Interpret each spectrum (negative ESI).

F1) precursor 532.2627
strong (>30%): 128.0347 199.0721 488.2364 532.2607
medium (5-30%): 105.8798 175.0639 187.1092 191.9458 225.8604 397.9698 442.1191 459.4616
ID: Ion C22H38N5O10-, likely [M-H]- of C22H39N5O10; structure open. Estimated probability 0.95. RT = 312 s Collision energy 35.
Fragment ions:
  128.0347 C5H6NO3-
  175.0639 C10H9NO2-•
  187.1092 C8H15N2O3-
  199.0721 C8H11N2O4-
  488.2364 C20H34N5O9- loss of C2H4O
  532.2607 C22H38N5O10- (precursor)

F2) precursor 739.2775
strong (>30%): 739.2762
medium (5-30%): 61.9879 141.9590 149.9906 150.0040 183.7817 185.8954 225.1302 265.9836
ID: The ion is C29H44N6NaO15-. This ion alone may not settle the call. Estimated probability 0.91. RT = 313 s Collision energy 35.

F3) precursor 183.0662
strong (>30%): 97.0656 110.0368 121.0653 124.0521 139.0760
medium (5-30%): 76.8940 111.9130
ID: Ion C9H11O4-, likely [M-H]- of C9H12O4; structure open. Estimated probability 0.96. RT = 357 s Collision energy 35.
Fragment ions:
  97.0656 C6H9O- loss of C3H2O3
  110.0368 C6H6O2-•
  121.0653 C8H9O- loss of CH2O3
  124.0521 C7H8O2-•
  139.0760 C8H11O2- loss of CO2

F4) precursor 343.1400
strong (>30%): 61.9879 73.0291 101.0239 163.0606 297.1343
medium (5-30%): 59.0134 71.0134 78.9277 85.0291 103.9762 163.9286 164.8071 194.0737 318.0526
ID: The ion is C16H23O8-. Estimated probability 1.00. RT = 489 s Collision energy 35.
Fragment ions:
  59.0134 C2H3O2-
  71.0134 C3H3O2-
  73.0291 C3H5O2-
  85.0291 C4H5O2-
  101.0239 C4H5O3-
  163.0606 C6H11O5- loss of C10H12O3
  194.0737 C14H10O-•
  297.1343 C15H21O6- loss of CH2O2

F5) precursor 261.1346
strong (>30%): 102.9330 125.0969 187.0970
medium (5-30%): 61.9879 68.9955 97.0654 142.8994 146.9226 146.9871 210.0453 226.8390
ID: The ion is C12H21O6-. Estimated probability 1.00. RT = 490 s Collision energy 35.
Fragment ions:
  97.0654 C6H9O- loss of C6H12O5
  125.0969 C8H13O- loss of C4H8O5
  187.0970 C9H15O4- loss of C3H6O2

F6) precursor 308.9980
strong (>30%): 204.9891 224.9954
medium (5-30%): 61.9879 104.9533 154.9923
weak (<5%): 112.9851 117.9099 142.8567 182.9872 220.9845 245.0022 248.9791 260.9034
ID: Ion C7H5F7NaO4-, likely [M-H+HCOONa]- of C6H5F7O2; structure open. This ion alone may not settle the call. Estimated probability 0.91. RT = 507 s Collision energy 35.
Fragment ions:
  224.9954 C6H3F5NaO2- loss of CH2F2O2

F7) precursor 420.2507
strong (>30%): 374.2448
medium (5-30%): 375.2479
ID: The ion is C22H34N3O5-. Estimated probability 0.96. RT = 566 s Collision energy 35.
Fragment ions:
  374.2448 C21H32N3O3- loss of CH2O2

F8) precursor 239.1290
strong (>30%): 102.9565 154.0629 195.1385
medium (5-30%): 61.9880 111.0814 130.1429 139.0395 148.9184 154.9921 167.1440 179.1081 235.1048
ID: The ion is C13H19O4-. Estimated probability 0.96. RT = 574 s Collision energy 35.
Fragment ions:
  111.0814 C7H11O- loss of C6H8O3
  139.0395 C7H7O3- loss of C6H12O
  154.0629 C8H10O3-•
  167.1440 C11H19O- loss of C2O3
  179.1081 C11H15O2- loss of C2H4O2
  195.1385 C12H19O2- loss of CO2

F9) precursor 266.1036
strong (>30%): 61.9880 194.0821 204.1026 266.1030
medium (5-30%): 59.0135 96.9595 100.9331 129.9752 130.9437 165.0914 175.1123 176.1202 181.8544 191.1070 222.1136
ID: Best ion formula, uncertain: C13H16NO5-. Estimated probability 0.81. RT = 597 s Collision energy 35.
Fragment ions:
  59.0135 C2H3O2-
  165.0914 C10H13O2- loss of C3H3NO3
  175.1123 C12H15O- loss of CHNO4
  176.1202 C12H16O-•
  191.1070 C12H15O2- loss of CHNO3
  194.0821 C10H12NO3- loss of C3H4O2
  204.1026 C12H14NO2- loss of CH2O3
  222.1136 C12H16NO3- loss of CO2
  266.1030 C13H16NO5- (precursor)

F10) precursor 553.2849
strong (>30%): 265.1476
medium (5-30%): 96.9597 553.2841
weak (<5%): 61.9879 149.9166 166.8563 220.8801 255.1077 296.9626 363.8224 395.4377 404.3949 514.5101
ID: The ion is C24H50NaO8S2-. This ion alone may not settle the call. Estimated probability 0.96. RT = 621 s Collision energy 35.
Fragment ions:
  96.9597 HO4S-
  265.1476 C12H25O4S-
  553.2841 C24H50NaO8S2- (precursor)

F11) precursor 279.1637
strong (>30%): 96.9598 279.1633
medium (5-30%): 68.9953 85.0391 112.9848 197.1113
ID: Ion C13H27O4S-, likely [M-H]- of C13H28O4S; structure open. Estimated probability 0.98. RT = 643 s Collision energy 35.
Possible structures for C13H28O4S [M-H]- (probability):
  tridecyl hydrogen sulfate, CCCCCCCCCCCCCOS(=O)(=O)O (21%)
  none of these (79%)
Fragment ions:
  96.9598 HO4S- loss of C13H26
  279.1633 C13H27O4S- (precursor)

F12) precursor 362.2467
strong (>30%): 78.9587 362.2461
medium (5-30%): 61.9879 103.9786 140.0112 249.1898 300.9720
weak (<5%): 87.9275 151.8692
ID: The ion is C18H37NO4P-. Estimated probability 0.95. RT = 649 s Collision energy 35.
Fragment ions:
  78.9587 O3P-
  140.0112 C2H7NO4P-
  362.2461 C18H37NO4P- (precursor)

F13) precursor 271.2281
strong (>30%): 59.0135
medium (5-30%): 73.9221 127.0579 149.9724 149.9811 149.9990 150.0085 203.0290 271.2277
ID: The ion is C16H31O3-. Estimated probability 0.99. RT = 666 s Collision energy 35.
Fragment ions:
  59.0135 C2H3O2-
  271.2277 C16H31O3- (precursor)

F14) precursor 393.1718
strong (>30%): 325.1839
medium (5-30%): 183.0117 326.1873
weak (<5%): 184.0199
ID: Ion C19H30NaO5S-, likely [M-H+HCOONa]- of C18H30O3S; structure open. Likely class: Benzene and substituted derivatives. This ion alone may not settle the call. Estimated probability 0.92. RT = 669 s Collision energy 35.
Fragment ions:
  183.0117 C8H7O3S-
  325.1839 C18H29O3S- loss of CHNaO2

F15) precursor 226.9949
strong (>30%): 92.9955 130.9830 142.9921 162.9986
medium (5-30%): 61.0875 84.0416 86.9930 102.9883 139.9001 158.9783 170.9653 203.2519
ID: The ion is C5H2F7O2-. Estimated probability 0.99. RT = 685 s Collision energy 35.
Fragment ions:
  92.9955 C3F3- loss of C2H2F4O2
  142.9921 C4F5- loss of CH2F2O2
  162.9986 C4HF6- loss of CHFO2

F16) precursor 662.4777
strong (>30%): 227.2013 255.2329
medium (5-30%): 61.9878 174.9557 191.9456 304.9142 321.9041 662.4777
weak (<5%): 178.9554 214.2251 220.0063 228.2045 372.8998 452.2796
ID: Ion C35H69NO8P-, likely [M-H]- of C35H70NO8P; structure open. Estimated probability 0.95. RT = 719 s Collision energy 35.
Fragment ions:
  227.2013 C14H27O2-
  255.2329 C16H31O2-
  662.4777 C35H69NO8P- (precursor)

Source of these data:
Organism: Vibrio cholerae
MS platform: Thermo Fusion Orbitrap
Sample metadata: material: bacterial cells; strain: N16961 background; method: rp neg; sample source: Bacterial origin; factor: mutanat
Study: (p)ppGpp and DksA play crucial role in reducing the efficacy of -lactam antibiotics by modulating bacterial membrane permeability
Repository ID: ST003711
